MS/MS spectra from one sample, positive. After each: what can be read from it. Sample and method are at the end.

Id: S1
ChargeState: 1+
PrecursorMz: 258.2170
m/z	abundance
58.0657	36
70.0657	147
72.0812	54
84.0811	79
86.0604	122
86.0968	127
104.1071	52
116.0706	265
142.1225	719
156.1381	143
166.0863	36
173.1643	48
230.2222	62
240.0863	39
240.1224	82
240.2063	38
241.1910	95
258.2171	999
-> Ion C13H28N3O2+, likely [M+H]+ of C13H27N3O2; structure open. Observed at 6.6 min.
Peak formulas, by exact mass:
m/z 58.0657 C3H8N+
m/z 70.0657 C4H8N+
m/z 72.0812 C4H10N+
m/z 84.0811 C5H10N+
m/z 86.0604 C4H8NO+
m/z 86.0968 C5H12N+
m/z 104.1071 C5H14NO+
m/z 116.0706 C5H10NO2+
m/z 142.1225 C8H16NO+
m/z 156.1381 C9H18NO+
m/z 173.1643 C9H21N2O+ loss of C4H7NO
m/z 230.2222 C12H28N3O+ loss of CO
m/z 240.2063 C13H26N3O+ loss of H2O
m/z 241.1910 C13H25N2O2+ loss of NH3
m/z 258.2171 C13H28N3O2+ precursor

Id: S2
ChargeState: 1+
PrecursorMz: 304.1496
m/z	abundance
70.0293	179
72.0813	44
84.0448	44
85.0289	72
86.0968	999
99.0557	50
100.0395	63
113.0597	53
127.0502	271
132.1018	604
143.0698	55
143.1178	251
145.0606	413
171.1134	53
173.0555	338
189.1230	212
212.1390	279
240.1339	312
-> Ion C12H22N3O6+, likely [M+H]+ of C12H21N3O6; structure open. Likely class: Polypeptides. Observed at 6.6 min.
Peak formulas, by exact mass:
m/z 70.0293 C3H4NO+
m/z 72.0813 C4H10N+
m/z 84.0448 C4H6NO+
m/z 85.0289 C4H5O2+
m/z 86.0968 C5H12N+
m/z 99.0557 C4H7N2O+
m/z 100.0395 C4H6NO2+
m/z 113.0597 C6H9O2+
m/z 127.0502 C5H7N2O2+
m/z 132.1018 C6H14NO2+
m/z 143.0698 C7H11O3+
m/z 143.1178 C7H15N2O+
m/z 145.0606 C5H9N2O3+
m/z 171.1134 C8H15N2O2+
m/z 173.0555 C6H9N2O4+
m/z 189.1230 C8H17N2O3+
m/z 212.1390 C10H18N3O2+ loss of C2H4O4
m/z 240.1339 C11H18N3O3+ loss of CH2O2 + H2O
Possible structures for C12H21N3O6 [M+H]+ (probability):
16% Asp-Gly-Leu, CC(C)CC(NC(=O)CNC(=O)C(N)CC(=O)O)C(=O)O
9% Asp-Gly-Ile, CCC(C)C(NC(=O)CNC(=O)C(N)CC(=O)O)C(=O)O
75% other

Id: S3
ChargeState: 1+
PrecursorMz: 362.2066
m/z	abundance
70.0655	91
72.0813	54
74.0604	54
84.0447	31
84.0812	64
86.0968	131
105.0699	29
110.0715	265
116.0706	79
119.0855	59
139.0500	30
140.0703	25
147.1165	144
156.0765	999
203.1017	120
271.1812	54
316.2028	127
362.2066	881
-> Best ion formula, uncertain: C19H28N3O4+. Observed at 6.6 min.
Peak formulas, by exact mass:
m/z 70.0655 C4H8N+
m/z 72.0813 C4H10N+
m/z 74.0604 C3H8NO+
m/z 84.0812 C5H10N+
m/z 86.0968 C5H12N+
m/z 110.0715 C5H8N3+
m/z 116.0706 C5H10NO2+
m/z 119.0855 C9H11+
m/z 147.1165 C11H15+
m/z 156.0765 C6H10N3O2+
m/z 203.1017 C8H15N2O4+
m/z 271.1812 C17H23N2O+ loss of C2H5NO3
m/z 316.2028 C18H26N3O2+ loss of CH2O2
m/z 362.2066 C19H28N3O4+ precursor

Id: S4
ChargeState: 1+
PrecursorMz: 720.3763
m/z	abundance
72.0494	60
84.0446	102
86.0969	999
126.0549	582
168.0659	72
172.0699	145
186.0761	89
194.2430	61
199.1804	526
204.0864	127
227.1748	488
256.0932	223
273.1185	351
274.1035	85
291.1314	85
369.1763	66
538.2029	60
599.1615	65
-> Ion C30H54N7O13+, likely [M+H]+ of C30H53N7O13; structure open. Likely class: Polypeptides. Observed at 6.6 min.
Peak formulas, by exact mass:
m/z 84.0446 C4H6NO+
m/z 86.0969 C5H12N+
m/z 126.0549 C6H8NO2+
m/z 168.0659 C8H10NO3+
m/z 186.0761 C8H12NO4+
m/z 199.1804 C11H23N2O+
m/z 204.0864 C8H14NO5+
m/z 227.1748 C12H23N2O2+
m/z 274.1035 C10H16N3O6+

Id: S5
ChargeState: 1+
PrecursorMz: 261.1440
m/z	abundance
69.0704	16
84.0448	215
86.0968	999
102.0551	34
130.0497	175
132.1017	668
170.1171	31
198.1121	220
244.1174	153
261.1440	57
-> C11H20N2O5, seen as [M+H]+. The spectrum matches gamma-Glutamylleucine, C(=O)(O)C(CC(C)C)NC(=O)CCC(N)C(=O)O (MSI level 2). A positional isomer or stereoisomer could give the same spectrum. Compound class: Organic acids and derivatives > Carboxylic acids and derivatives. Observed at 6.6 min.
Peak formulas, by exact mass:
m/z 84.0448 C4H6NO+
m/z 86.0968 C5H12N+
m/z 102.0551 C4H8NO2+
m/z 130.0497 C5H8NO3+
m/z 132.1017 C6H14NO2+
m/z 170.1171 C9H16NO2+ loss of C2H5NO3
m/z 198.1121 C10H16NO3+ loss of CH5NO2
m/z 244.1174 C11H18NO5+ loss of NH3
m/z 261.1440 C11H21N2O5+ precursor

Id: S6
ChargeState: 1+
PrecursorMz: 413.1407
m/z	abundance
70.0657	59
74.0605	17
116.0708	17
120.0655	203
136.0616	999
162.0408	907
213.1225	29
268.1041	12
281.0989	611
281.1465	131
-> C15H20N6O8, seen as [M+H]+. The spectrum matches N6-Threonylcarbamoyladenosine, CC(O)C(NC(=O)Nc1ncnc2c1ncn2C1OC(CO)C(O)C1O)C(=O)O (MSI level 2). Observed at 6.6 min.
Peak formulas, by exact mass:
m/z 74.0605 C3H8NO+
m/z 120.0655 C4H10NO3+
m/z 136.0616 C5H6N5+ protonated adenine
m/z 162.0408 C6H4N5O+
m/z 281.0989 C10H13N6O4+

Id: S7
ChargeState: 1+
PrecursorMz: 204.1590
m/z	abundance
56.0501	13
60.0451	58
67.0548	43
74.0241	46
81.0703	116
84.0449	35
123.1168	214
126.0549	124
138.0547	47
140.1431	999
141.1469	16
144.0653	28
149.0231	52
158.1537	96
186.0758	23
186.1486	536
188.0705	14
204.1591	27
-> Ion C10H22NO3+, likely [M+H]+ of C10H21NO3; structure open. Likely class: Carboxylic acids and derivatives. Observed at 6.7 min.
Peak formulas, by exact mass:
m/z 60.0451 C2H6NO+
m/z 67.0548 C5H7+
m/z 74.0241 C2H4NO2+
m/z 81.0703 C6H9+
m/z 123.1168 C9H15+ loss of CH7NO3
m/z 140.1431 C9H18N+ loss of CH2O2 + H2O
m/z 158.1537 C9H20NO+ loss of CH2O2
m/z 186.1486 C10H20NO2+ loss of H2O
m/z 204.1591 C10H22NO3+ precursor
Possible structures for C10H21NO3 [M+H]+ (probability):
9% CC(O)CCCCCCC(N)C(=O)O (in silico)
7% 2-amino-3-hydroxydecanoic acid, CCCCCCCC(O)C(N)C(=O)O
3% CCCCCCC(O)CC(N)C(=O)O (in silico)
81% other

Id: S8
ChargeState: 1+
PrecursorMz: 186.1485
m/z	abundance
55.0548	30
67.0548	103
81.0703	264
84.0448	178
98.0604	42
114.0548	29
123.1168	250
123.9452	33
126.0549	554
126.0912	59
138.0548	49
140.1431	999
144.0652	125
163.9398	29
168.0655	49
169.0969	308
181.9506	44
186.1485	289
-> Ion formula C10H20NO2+; adduct and structure open. Likely class: Carboxylic acids and derivatives. Observed at 6.7 min.
Peak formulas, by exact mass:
m/z 67.0548 C5H7+
m/z 81.0703 C6H9+
m/z 84.0448 C4H6NO+
m/z 98.0604 C5H8NO+ loss of C5H12O
m/z 123.1168 C9H15+ loss of CH5NO2
m/z 126.0912 C7H12NO+ loss of C3H8O
m/z 140.1431 C9H18N+ loss of CH2O2
m/z 186.1485 C10H20NO2+ precursor
Possible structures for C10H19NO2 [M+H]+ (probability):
14% 2-aminodec-4-enoic acid, CCCCCC=CCC(N)C(=O)O
9% 5-pentylpyrrolidine-2-carboxylic acid, CCCCCC1CCC(C(=O)O)N1
4% 6-butylpiperidine-2-carboxylic acid, CCCCC1CCCC(C(=O)O)N1
73% other

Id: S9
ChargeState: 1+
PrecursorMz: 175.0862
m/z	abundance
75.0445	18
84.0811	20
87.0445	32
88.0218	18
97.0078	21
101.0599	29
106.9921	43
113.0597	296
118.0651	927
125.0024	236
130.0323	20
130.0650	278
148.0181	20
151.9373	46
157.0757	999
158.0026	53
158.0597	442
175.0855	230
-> Ion C10H11N2O+, likely [M+H]+ of C10H10N2O; structure open. Observed at 6.7 min.
Peak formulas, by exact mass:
m/z 118.0651 C8H8N+ loss of C2H3NO
m/z 130.0650 C9H8N+ loss of CH3NO
m/z 157.0757 C10H9N2+ loss of H2O
m/z 158.0597 C10H8NO+ loss of NH3
m/z 175.0855 C10H11N2O+ precursor
Possible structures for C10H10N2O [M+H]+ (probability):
33% 2-amino-1-(1H-indol-3-yl)ethanone, NCC(=O)c1c[nH]c2ccccc12
67% other

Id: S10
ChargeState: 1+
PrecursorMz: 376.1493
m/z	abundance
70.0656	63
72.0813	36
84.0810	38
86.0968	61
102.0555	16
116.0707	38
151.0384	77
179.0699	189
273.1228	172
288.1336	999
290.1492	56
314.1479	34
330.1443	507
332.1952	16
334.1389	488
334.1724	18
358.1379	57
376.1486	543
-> Ion C18H22N3O6+, likely [M+H]+ of C18H21N3O6; structure open. Likely class: Carboxylic acids and derivatives. Observed at 6.7 min.
Peak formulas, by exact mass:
m/z 70.0656 C4H8N+
m/z 86.0968 C5H12N+
m/z 151.0384 C8H7O3+
m/z 179.0699 C10H11O3+
m/z 273.1228 C15H17N2O3+
m/z 288.1336 C15H18N3O3+ loss of C3H4O3
m/z 290.1492 C15H20N3O3+ loss of C3H2O3
m/z 330.1443 C17H20N3O4+ loss of CH2O2
m/z 334.1389 C16H20N3O5+ loss of C2H2O
m/z 376.1486 C18H22N3O6+ precursor

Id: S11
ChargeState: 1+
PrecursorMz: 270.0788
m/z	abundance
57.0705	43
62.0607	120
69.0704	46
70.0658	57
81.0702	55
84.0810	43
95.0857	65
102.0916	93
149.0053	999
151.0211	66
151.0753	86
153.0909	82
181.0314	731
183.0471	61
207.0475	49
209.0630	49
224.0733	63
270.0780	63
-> Ion C12H16NO4S+, likely [M+H]+ of C12H15NO4S; structure open. Observed at 6.7 min.
Peak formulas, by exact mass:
m/z 57.0705 C4H9+
m/z 62.0607 C2H8NO+
m/z 69.0704 C5H9+
m/z 70.0658 C4H8N+
m/z 81.0702 C6H9+
m/z 84.0810 C5H10N+
m/z 95.0857 C7H11+
m/z 102.0916 C5H12NO+
m/z 149.0053 C8H5OS+
m/z 151.0211 C8H7OS+
m/z 151.0753 C9H11O2+
m/z 153.0909 C9H13O2+
m/z 181.0314 C9H9O2S+ loss of C3H7NO2
m/z 183.0471 C9H11O2S+ loss of C3H5NO2
m/z 207.0475 C11H11O2S+ loss of CH5NO2
m/z 209.0630 C11H13O2S+ loss of CH3NO2
m/z 224.0733 C11H14NO2S+ loss of CH2O2
m/z 270.0780 C12H16NO4S+ precursor

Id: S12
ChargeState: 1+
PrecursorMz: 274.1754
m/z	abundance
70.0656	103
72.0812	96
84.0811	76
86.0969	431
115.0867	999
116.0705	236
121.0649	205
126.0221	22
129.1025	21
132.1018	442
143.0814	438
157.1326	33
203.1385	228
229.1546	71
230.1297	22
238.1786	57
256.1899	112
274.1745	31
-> Ion C12H24N3O4+, likely [M+H]+ of C12H23N3O4; structure open. Observed at 6.7 min.
Peak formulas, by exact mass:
m/z 70.0656 C4H8N+
m/z 72.0812 C4H10N+
m/z 84.0811 C5H10N+
m/z 86.0969 C5H12N+
m/z 115.0867 C5H11N2O+
m/z 116.0705 C5H10NO2+
m/z 121.0649 C8H9O+
m/z 132.1018 C6H14NO2+
m/z 143.0814 C6H11N2O2+
m/z 203.1385 C9H19N2O3+ loss of C3H5NO
m/z 229.1546 C11H21N2O3+ loss of CH3NO
m/z 274.1745 C12H24N3O4+ precursor
Possible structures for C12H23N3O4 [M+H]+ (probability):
19% Ala-Ala-Leu, CC(C)CC(NC(=O)C(C)NC(=O)C(C)N)C(=O)O
14% Ala-Ala-Ile, CCC(C)C(NC(=O)C(C)NC(=O)C(C)N)C(=O)O
67% other

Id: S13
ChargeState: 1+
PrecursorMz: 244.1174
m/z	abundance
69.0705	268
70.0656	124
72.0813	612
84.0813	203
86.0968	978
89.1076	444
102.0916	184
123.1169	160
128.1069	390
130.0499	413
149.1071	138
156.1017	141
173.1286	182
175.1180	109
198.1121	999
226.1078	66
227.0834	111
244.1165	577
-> Ion formula C11H18NO5+; adduct and structure open. Likely class: Carboxylic acids and derivatives. Observed at 6.7 min.
Peak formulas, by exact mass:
m/z 69.0705 C5H9+
m/z 70.0656 C4H8N+
m/z 72.0813 C4H10N+
m/z 84.0813 C5H10N+
m/z 86.0968 C5H12N+
m/z 102.0916 C5H12NO+
m/z 123.1169 C9H15+
m/z 128.1069 C7H14NO+
m/z 130.0499 C5H8NO3+
m/z 156.1017 C8H14NO2+ loss of C3H4O3
m/z 198.1121 C10H16NO3+ loss of CH2O2
m/z 226.1078 C11H16NO4+ loss of H2O
m/z 244.1165 C11H18NO5+ precursor

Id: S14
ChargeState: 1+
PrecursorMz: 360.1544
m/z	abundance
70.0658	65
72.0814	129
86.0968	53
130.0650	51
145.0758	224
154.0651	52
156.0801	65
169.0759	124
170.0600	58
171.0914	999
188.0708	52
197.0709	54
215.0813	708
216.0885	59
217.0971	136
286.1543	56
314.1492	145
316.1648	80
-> Ion C18H22N3O5+, likely [M+H]+ of C18H21N3O5; structure open. Observed at 6.7 min.
Peak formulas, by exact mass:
m/z 70.0658 C4H8N+
m/z 72.0814 C4H10N+
m/z 86.0968 C5H12N+
m/z 130.0650 C9H8N+
m/z 145.0758 C9H9N2+
m/z 154.0651 C11H8N+
m/z 156.0801 C11H10N+
m/z 169.0759 C11H9N2+
m/z 170.0600 C11H8NO+
m/z 171.0914 C11H11N2+
m/z 188.0708 C11H10NO2+
m/z 197.0709 C12H9N2O+
m/z 215.0813 C12H11N2O2+
m/z 217.0971 C12H13N2O2+
m/z 286.1543 C16H20N3O2+ loss of C2H2O3
m/z 314.1492 C17H20N3O3+ loss of CH2O2
m/z 316.1648 C17H22N3O3+ loss of CO2
Possible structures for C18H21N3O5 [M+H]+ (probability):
10% CC(C)C(NC(=O)C1Cc2c([nH]c3ccccc23)C(C(=O)O)N1)C(=O)O (in silico)
90% other

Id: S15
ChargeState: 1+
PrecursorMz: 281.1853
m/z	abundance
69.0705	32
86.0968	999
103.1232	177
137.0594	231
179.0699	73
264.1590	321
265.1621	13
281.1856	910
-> Ion C15H25N2O3+, likely [M+H]+ of C15H24N2O3; structure open. Observed at 6.7 min.
Peak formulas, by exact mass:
m/z 86.0968 C5H12N+
m/z 103.1232 C5H15N2+
m/z 137.0594 C8H9O2+
m/z 179.0699 C10H11O3+
m/z 264.1590 C15H22NO3+ loss of NH3
m/z 281.1856 C15H25N2O3+ precursor
Possible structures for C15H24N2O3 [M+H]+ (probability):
21% COc1cc(CCC(=O)NCCCCCN)ccc1O (in silico)
79% other

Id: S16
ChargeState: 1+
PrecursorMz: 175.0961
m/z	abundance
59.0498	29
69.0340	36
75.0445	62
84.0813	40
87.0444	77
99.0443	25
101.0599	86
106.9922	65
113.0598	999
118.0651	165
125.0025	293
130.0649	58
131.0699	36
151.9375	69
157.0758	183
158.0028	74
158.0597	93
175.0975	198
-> Ion C8H15O4+, likely [M+H]+ of C8H14O4; structure open. Observed at 6.7 min.
Peak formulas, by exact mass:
m/z 75.0445 C3H7O2+
m/z 87.0444 C4H7O2+ loss of C4H8O2
m/z 101.0599 C5H9O2+ loss of C3H6O2
m/z 113.0598 C6H9O2+ loss of C2H6O2
m/z 175.0975 C8H15O4+ precursor
Possible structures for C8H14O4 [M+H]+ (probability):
28% 2-(2-hydroxyethoxy)ethyl 2-methylprop-2-enoate, C=C(C)C(=O)OCCOCCO
5% 2-(2-hydroxyethoxy)ethyl (E)-but-2-enoate, CC=CC(=O)OCCOCCO
67% other

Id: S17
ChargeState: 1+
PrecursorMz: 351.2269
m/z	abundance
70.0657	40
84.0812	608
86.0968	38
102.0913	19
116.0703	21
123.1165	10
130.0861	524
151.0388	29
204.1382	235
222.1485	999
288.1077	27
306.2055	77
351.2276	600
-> Formula only (level 4): C19H30N2O4, [M+H]+. Observed at 6.7 min.
Peak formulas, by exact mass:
m/z 70.0657 C4H8N+
m/z 84.0812 C5H10N+
m/z 130.0861 C6H12NO2+
m/z 204.1382 C13H18NO+
m/z 222.1485 C13H20NO2+
m/z 306.2055 C18H28NO3+ loss of CH3NO
m/z 351.2276 C19H31N2O4+ precursor

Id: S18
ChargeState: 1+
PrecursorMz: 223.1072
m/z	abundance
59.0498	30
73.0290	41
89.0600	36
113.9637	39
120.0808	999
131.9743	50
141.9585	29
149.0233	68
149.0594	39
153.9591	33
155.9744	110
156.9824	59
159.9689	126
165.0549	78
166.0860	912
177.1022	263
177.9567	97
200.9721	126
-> Tentative: Glycyl-L-phenylalanine (C11H14N2O3, [M+H]+), NCC(=O)NC(Cc1ccccc1)C(=O)O, or a close isomer. Observed at 6.7 min.
Peak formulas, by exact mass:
m/z 120.0808 C8H10N+
m/z 149.0594 C9H9O2+ loss of C2H6N2O
m/z 165.0549 C9H9O3+ loss of C2H6N2
m/z 166.0860 C9H12NO2+ loss of C2H3NO
m/z 177.1022 C10H13N2O+ loss of CH2O2

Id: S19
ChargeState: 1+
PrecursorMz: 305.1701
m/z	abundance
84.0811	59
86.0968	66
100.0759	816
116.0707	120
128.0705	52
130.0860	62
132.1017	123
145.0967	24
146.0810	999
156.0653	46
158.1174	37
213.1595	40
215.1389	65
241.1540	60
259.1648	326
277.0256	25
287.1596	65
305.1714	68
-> Ion C13H25N2O6+, likely [M+H]+ of C13H24N2O6; structure open. Likely class: Carboxylic acids and derivatives. Observed at 6.7 min.
Peak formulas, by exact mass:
m/z 84.0811 C5H10N+
m/z 86.0968 C5H12N+
m/z 100.0759 C5H10NO+
m/z 116.0707 C5H10NO2+
m/z 128.0705 C6H10NO2+
m/z 130.0860 C6H12NO2+
m/z 132.1017 C6H14NO2+
m/z 146.0810 C6H12NO3+
m/z 156.0653 C7H10NO3+
m/z 213.1595 C11H21N2O2+ loss of C2H4O4
m/z 215.1389 C10H19N2O3+ loss of C3H6O3
m/z 241.1540 C12H21N2O3+ loss of CH2O2 + H2O
m/z 259.1648 C12H23N2O4+ loss of CH2O2
m/z 287.1596 C13H23N2O5+ loss of H2O
m/z 305.1714 C13H25N2O6+ precursor
Possible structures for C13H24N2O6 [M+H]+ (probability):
5% CCC(C)C(NC(=O)C(NC(C)C(=O)O)C(C)O)C(=O)O (in silico)
5% CCC(C)C(NC(=O)C(C)NC(C(=O)O)C(C)O)C(=O)O (in silico)
90% other

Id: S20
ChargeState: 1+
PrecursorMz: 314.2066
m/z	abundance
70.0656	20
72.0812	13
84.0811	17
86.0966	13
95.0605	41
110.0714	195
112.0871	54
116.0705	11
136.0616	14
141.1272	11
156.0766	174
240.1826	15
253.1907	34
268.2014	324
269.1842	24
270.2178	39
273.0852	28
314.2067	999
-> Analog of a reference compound (CCCCCCCCC(=O)NC(Cc1c[nH]cn1)C(=O)O); mass difference +18.0106, +H2O. 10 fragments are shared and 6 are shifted. That gives C15H28N3O4+. Likely change: water added: a hydrated form, or a less dehydrated ion of the same compound. The scaffold is a hypothesis. Observed at 6.7 min.
Peak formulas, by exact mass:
m/z 70.0656 C4H8N+
m/z 72.0812 C4H10N+
m/z 84.0811 C5H10N+
m/z 86.0966 C5H12N+
m/z 95.0605 C5H7N2+
m/z 110.0714 C5H8N3+
m/z 112.0871 C5H10N3+
m/z 116.0705 C5H10NO2+
m/z 141.1272 C9H17O+
m/z 156.0766 C6H10N3O2+
m/z 253.1907 C14H25N2O2+ loss of CH3NO2
m/z 268.2014 C14H26N3O2+ loss of CH2O2
m/z 270.2178 C14H28N3O2+ loss of CO2
m/z 314.2067 C15H28N3O4+ precursor

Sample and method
Species: Mus musculus
Run details: treatment: high-fat diet
Data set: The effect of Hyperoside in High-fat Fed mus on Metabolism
Keywords: hyperin, intestinal flora, transcriptomics, metabolomics
Accession: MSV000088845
